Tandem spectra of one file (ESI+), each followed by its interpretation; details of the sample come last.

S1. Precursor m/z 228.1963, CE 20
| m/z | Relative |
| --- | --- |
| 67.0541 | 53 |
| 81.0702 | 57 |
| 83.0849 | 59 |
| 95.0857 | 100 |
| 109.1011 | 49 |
Composition C13H26NO2+; not identified further. Retention time: 38 s.
Peak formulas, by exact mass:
m/z 109.1011 C8H13+ loss of C5H13NO2
m/z 95.0857 C7H11+ loss of C6H15NO2
m/z 83.0849 C6H11+ loss of C7H15NO2
m/z 81.0702 C6H9+ loss of C7H17NO2
m/z 67.0541 C5H7+ loss of C8H19NO2

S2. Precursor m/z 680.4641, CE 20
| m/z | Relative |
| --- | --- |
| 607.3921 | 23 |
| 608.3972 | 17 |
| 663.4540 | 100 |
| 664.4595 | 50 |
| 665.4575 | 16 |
No annotation. Retention time: 43 s.

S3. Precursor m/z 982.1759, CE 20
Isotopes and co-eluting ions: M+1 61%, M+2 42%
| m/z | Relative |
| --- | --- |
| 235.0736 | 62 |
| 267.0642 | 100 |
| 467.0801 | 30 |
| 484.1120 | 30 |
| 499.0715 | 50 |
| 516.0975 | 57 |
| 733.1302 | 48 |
No annotation. Retention time: 90 s.

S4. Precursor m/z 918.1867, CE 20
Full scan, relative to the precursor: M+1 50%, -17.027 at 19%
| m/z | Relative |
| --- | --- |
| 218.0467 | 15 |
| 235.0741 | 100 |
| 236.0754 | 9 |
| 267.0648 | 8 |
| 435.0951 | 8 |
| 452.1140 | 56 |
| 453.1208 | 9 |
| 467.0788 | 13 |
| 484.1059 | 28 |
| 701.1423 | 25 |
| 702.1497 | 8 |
Unknown. Retention time: 93 s.

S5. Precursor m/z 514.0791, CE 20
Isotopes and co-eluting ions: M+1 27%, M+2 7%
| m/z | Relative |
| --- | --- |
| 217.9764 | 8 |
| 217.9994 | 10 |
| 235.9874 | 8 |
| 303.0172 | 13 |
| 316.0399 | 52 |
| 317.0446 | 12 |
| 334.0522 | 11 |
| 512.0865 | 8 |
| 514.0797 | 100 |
Unassigned. Retention time: 100 s.

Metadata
Organism: Homo sapiens
Instrument: Bruker Impact II QqTOF
Material: serum
Method: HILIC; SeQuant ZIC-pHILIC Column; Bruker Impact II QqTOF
Clinical group: decompensated NAFLD-related cirrhosis
Sample: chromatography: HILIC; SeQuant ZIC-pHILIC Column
Dataset: Cirrhosis-related metabolomics study
Accession: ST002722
